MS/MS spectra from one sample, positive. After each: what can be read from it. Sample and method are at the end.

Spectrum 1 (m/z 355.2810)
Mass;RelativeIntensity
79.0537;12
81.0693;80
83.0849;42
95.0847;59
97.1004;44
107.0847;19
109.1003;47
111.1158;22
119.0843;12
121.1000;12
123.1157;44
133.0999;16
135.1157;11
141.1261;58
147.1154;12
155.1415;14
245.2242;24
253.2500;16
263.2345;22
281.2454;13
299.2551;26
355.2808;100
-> Ion formula C21H39O4+; adduct and structure open. Confidence 1.00. Elutes at 325 s.
Peak formulas, by exact mass: 355.2808 = C21H39O4+ precursor | 299.2551 = C18H35O3+ (loss of C3H4O) | 281.2454 = C18H33O2+ (loss of C3H6O2) | 263.2345 = C18H31O+ (loss of C3H8O3) | 253.2500 = C17H33O+ (loss of C4H6O3) | 245.2242 = C18H29+ (loss of C3H10O4) | 155.1415 = C10H19O+ | 147.1154 = C11H15+ | 141.1261 = C9H17O+ | 135.1157 = C10H15+ | 133.0999 = C10H13+ | 123.1157 = C9H15+ | 121.1000 = C9H13+ | 119.0843 = C9H11+ | 111.1158 = C8H15+ | 109.1003 = C8H13+ | 107.0847 = C8H11+ | 97.1004 = C7H13+ | 95.0847 = C7H11+ | 83.0849 = C6H11+ | 81.0693 = C6H9+ | 79.0537 = C6H7+

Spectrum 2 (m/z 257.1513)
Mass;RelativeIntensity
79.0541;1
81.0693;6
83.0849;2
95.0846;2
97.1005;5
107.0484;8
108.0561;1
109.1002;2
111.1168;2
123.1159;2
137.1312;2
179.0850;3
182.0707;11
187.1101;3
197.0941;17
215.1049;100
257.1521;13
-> Ion formula C17H21O2+; adduct and structure open. Class: Prenol lipids. Confidence 1.00. Elutes at 293 s.
Peak formulas, by exact mass: 257.1521 = C17H21O2+ precursor | 215.1049 = C14H15O2+ (loss of C3H6) | 197.0941 = C14H13O+ (loss of C3H8O) | 182.0707 = C13H10O+• | 107.0484 = C7H7O+ (loss of C10H14O) | 97.1005 = C7H13+ (loss of C10H8O2) | 81.0693 = C6H9+ (loss of C11H12O2)

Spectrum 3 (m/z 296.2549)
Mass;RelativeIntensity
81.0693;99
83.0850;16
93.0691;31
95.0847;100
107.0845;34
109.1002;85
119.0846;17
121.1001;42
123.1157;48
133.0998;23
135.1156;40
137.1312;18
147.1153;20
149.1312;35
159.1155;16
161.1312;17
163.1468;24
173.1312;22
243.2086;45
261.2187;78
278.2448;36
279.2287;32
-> Ion formula C18H34NO2+; adduct and structure open. Confidence 1.00. Elutes at 301 s.
Peak formulas, by exact mass: 279.2287 = C18H31O2+ (loss of NH3) | 278.2448 = C18H32NO+ (loss of H2O) | 261.2187 = C18H29O+ (loss of H2O + NH3) | 243.2086 = C18H27+ (loss of 2 H2O + NH3) | 163.1468 = C12H19+ (loss of C6H15NO2) | 161.1312 = C12H17+ (loss of C6H17NO2) | 159.1155 = C12H15+ (loss of C6H19NO2) | 149.1312 = C11H17+ (loss of C7H17NO2) | 147.1153 = C11H15+ (loss of C7H19NO2) | 137.1312 = C10H17+ (loss of C8H17NO2) | 135.1156 = C10H15+ (loss of C8H19NO2) | 133.0998 = C10H13+ (loss of C8H21NO2) | 123.1157 = C9H15+ (loss of C9H19NO2) | 121.1001 = C9H13+ (loss of C9H21NO2) | 119.0846 = C9H11+ (loss of C9H23NO2) | 109.1002 = C8H13+ (loss of C10H21NO2) | 107.0845 = C8H11+ (loss of C10H23NO2) | 95.0847 = C7H11+ | 93.0691 = C7H9+ | 83.0850 = C6H11+ | 81.0693 = C6H9+

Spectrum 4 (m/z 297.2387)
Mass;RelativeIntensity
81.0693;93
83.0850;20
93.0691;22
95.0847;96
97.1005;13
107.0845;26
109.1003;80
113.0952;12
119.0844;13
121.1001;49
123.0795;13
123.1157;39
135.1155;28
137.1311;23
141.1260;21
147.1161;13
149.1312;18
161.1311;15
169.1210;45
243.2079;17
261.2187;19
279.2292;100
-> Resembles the [M+H-H2O]+ spectrum of FA 18:2 (m/z 263.2369); the precursor differs by +H2O2. Ion formula C18H33O3+. Probably two hydroxyls across a double bond; the site is not known. The link is tentative. Elutes at 330 s.
Peak formulas, by exact mass: 279.2292 = C18H31O2+ (loss of H2O) | 169.1210 = C10H17O2+ (loss of C8H16O) | 161.1311 = C12H17+ (loss of C6H16O3) | 149.1312 = C11H17+ (loss of C7H16O3) | 147.1161 = C11H15+ (loss of C7H18O3) | 141.1260 = C9H17O+ (loss of C9H16O2) | 137.1311 = C10H17+ (loss of C8H16O3) | 135.1155 = C10H15+ (loss of C8H18O3) | 123.1157 = C9H15+ (loss of C9H18O3) | 121.1001 = C9H13+ (loss of C9H20O3) | 119.0844 = C9H11+ (loss of C9H22O3) | 113.0952 = C7H13O+ (loss of C11H20O2) | 109.1003 = C8H13+ (loss of C10H20O3) | 107.0845 = C8H11+ (loss of C10H22O3) | 97.1005 = C7H13+ | 95.0847 = C7H11+ | 93.0691 = C7H9+ | 83.0850 = C6H11+ | 81.0693 = C6H9+

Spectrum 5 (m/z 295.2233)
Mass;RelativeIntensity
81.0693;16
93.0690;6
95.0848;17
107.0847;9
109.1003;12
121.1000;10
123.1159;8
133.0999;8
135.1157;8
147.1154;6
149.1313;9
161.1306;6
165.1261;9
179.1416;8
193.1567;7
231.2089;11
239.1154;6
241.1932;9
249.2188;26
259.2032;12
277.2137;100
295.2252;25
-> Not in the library, but it fragments like FA 18:2;O offset by -2.0157 = -H2. Likely C18H30O3, observed as [M+H]+. Most simply two fewer hydrogens (one more ring or double bond), position undetermined. The link is tentative. Elutes at 292 s.
Peak formulas, by exact mass: 295.2252 = C18H31O3+ precursor | 277.2137 = C18H29O2+ (loss of H2O) | 259.2032 = C18H27O+ (loss of 2 H2O) | 249.2188 = C17H29O+ (loss of CH2O2) | 241.1932 = C18H25+ (loss of 3 H2O) | 231.2089 = C17H27+ (loss of CH2O2 + H2O) | 179.1416 = C12H19O+ (loss of C6H12O2) | 165.1261 = C11H17O+ (loss of C7H14O2) | 161.1306 = C12H17+ (loss of C6H14O3) | 149.1313 = C11H17+ (loss of C7H14O3) | 147.1154 = C11H15+ (loss of C7H16O3) | 135.1157 = C10H15+ (loss of C8H16O3) | 133.0999 = C10H13+ (loss of C8H18O3) | 123.1159 = C9H15+ (loss of C9H16O3) | 121.1000 = C9H13+ (loss of C9H18O3) | 109.1003 = C8H13+ (loss of C10H18O3) | 107.0847 = C8H11+ (loss of C10H20O3) | 95.0848 = C7H11+ | 93.0690 = C7H9+ | 81.0693 = C6H9+

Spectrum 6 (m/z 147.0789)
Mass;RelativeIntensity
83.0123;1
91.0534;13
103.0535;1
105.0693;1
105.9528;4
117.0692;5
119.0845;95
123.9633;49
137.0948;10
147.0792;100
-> Ion formula C10H11O+; adduct and structure open. Class: Benzene and substituted derivatives. Confidence 1.00. Elutes at 299 s.
Peak formulas, by exact mass: 147.0792 = C10H11O+ precursor | 119.0845 = C9H11+ (loss of CO) | 117.0692 = C9H9+ (loss of CH2O) | 91.0534 = C7H7+ (loss of C3H4O)

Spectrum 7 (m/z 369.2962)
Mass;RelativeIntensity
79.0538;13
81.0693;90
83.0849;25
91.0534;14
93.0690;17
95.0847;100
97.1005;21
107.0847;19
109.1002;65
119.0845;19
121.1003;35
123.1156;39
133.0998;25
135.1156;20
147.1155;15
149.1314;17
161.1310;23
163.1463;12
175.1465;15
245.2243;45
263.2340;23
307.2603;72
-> Likely formula C22H40O4 ([M+H]+, ion C22H41O4+). Class: Fatty Acyls. Confidence 0.96. Elutes at 325 s.
Ranked candidates: 2-(2-hydroxyethoxy)ethyl (9Z,12Z)-octadeca-9,12-dienoate, CCCCCC=CCC=CCCCCCCCC(=O)OCCOCCO as [M+H]+ (44%) | 2-(2-hydroxyethoxy)ethyl (Z,12R)-12-hydroxyoctadec-9-enoate, CCCCCCC(O)CC=CCCCCCCCC(=O)OCCOCCO as [M+H-H2O]+ (3%) | not listed (53%)
Peak formulas, by exact mass: 307.2603 = C20H35O2+ (loss of C2H6O2) | 263.2340 = C18H31O+ (loss of C4H10O3) | 175.1465 = C13H19+ (loss of C9H22O4) | 163.1463 = C12H19+ | 161.1310 = C12H17+ | 149.1314 = C11H17+ | 147.1155 = C11H15+ | 135.1156 = C10H15+ | 133.0998 = C10H13+ | 123.1156 = C9H15+ | 121.1003 = C9H13+ | 119.0845 = C9H11+ | 109.1002 = C8H13+ | 107.0847 = C8H11+ | 97.1005 = C7H13+ | 95.0847 = C7H11+ | 93.0690 = C7H9+ | 91.0534 = C7H7+ | 83.0849 = C6H11+ | 81.0693 = C6H9+ | 79.0538 = C6H7+

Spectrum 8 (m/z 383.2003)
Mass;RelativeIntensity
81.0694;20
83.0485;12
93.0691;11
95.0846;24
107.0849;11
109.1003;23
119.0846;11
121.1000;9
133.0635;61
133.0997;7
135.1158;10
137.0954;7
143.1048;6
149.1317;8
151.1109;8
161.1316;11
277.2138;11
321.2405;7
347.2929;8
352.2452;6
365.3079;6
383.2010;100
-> Tributyl citrate, CCCCOC(=O)CC(O)(CC(=O)OCCCC)C(=O)OCCCC or a close isomer (C18H32O7, [M+Na]+). Class: Carboxylic acids and derivatives. Another ion of the same compound would help confirm this. Confidence 0.91. Elutes at 331 s.
Peak formulas, by exact mass: 383.2010 = C18H32NaO7+ precursor | 161.1316 = C12H17+ | 151.1109 = C10H15O+ | 149.1317 = C11H17+ | 143.1048 = C8H15O2+ | 137.0954 = C9H13O+ | 135.1158 = C10H15+ | 133.0997 = C10H13+ | 133.0635 = C9H9O+ | 121.1000 = C9H13+ | 119.0846 = C9H11+ | 109.1003 = C8H13+ | 107.0849 = C8H11+ | 95.0846 = C7H11+ | 93.0691 = C7H9+ | 83.0485 = C5H7O+ | 81.0694 = C6H9+

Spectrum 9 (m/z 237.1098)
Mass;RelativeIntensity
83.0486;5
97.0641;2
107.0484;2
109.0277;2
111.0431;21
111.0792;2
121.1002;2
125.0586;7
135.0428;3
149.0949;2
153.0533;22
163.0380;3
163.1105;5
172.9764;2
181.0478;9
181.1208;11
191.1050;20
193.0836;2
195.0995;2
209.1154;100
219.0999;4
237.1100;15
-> Ion formula C13H17O4+; adduct and structure open. Confidence 0.99. Elutes at 294 s.
Peak formulas, by exact mass: 237.1100 = C13H17O4+ precursor | 219.0999 = C13H15O3+ (loss of H2O) | 209.1154 = C12H17O3+ (loss of CO) | 191.1050 = C12H15O2+ (loss of CH2O2) | 181.1208 = C11H17O2+ (loss of C2O2) | 181.0478 = C9H9O4+ (loss of C4H8) | 163.1105 = C11H15O+ (loss of C2H2O3) | 153.0533 = C8H9O3+ (loss of C5H8O) | 125.0586 = C7H9O2+ (loss of C6H8O2) | 111.0431 = C6H7O2+ (loss of C7H10O2) | 83.0486 = C5H7O+ (loss of C8H10O3)

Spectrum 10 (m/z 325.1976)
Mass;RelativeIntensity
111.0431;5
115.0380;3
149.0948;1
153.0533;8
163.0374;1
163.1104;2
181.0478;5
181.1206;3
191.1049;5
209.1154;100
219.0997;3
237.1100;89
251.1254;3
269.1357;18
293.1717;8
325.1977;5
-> Tentative composition C18H29O5+. Confidence 0.84. Elutes at 294 s.
Peak formulas, by exact mass: 325.1977 = C18H29O5+ precursor | 293.1717 = C17H25O4+ (loss of CH4O) | 269.1357 = C14H21O5+ (loss of C4H8) | 237.1100 = C13H17O4+ (loss of C5H12O) | 209.1154 = C12H17O3+ (loss of C6H12O2) | 191.1049 = C12H15O2+ (loss of C6H14O3) | 181.0478 = C9H9O4+ (loss of C9H20O) | 153.0533 = C8H9O3+ (loss of C10H20O2) | 111.0431 = C6H7O2+

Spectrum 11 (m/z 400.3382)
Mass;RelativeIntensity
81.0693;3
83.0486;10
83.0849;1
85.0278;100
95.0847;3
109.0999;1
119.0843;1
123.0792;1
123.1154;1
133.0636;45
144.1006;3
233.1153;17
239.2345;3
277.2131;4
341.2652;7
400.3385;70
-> Fragments are those of a acylcarnitine. Mass fits CAR 16:0, C23H45NO4, as [M+H]+. The spectrum gives chain length, not branching or attachment site. Elutes at 326 s.
Peak formulas, by exact mass: 400.3385 = C23H46NO4+ precursor | 341.2652 = C20H37O4+ (loss of C3H9N) | 133.0636 = C9H9O+ | 85.0278 = C4H5O2+ | 83.0486 = C5H7O+

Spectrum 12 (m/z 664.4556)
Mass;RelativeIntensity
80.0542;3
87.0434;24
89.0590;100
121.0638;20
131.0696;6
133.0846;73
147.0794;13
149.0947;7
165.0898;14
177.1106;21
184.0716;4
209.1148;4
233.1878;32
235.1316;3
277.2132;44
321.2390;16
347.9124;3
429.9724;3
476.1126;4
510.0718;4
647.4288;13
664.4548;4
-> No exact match. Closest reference: Nonoxynol-9, CCCCCCCCCc1ccc(OCCOCCOCCOCCOCCOCCOCCOCCOCCO)cc1 ([M+NH4]+ 634.4525), shifted by +30.0106 (+CH2O). Likely C34H62O11, observed as [M+NH4]+. Treat the relationship as a lead only. Elutes at 314 s.
Peak formulas, by exact mass: 664.4548 = C34H66NO11+ precursor | 647.4288 = C34H63O11+ (loss of NH3) | 321.2390 = C20H33O3+ | 277.2132 = C18H29O2+ | 209.1148 = C12H17O3+ | 177.1106 = C8H17O4+ | 165.0898 = C10H13O2+ | 149.0947 = C10H13O+ | 147.0794 = C10H11O+ | 133.0846 = C6H13O3+ | 131.0696 = C6H11O3+ | 121.0638 = C8H9O+ | 89.0590 = C4H9O2+ | 87.0434 = C4H7O2+

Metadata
Organism: Homo sapiens
Mass spectrometer: Q Exactive
Study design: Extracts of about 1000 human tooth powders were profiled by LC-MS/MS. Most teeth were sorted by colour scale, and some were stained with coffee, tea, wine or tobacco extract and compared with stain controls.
Clinical group: no disease reported
Extract: methanol-water (1:1)
Method: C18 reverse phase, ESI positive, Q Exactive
Material: tooth powder
Project: phase2 1000 teeth
MassIVE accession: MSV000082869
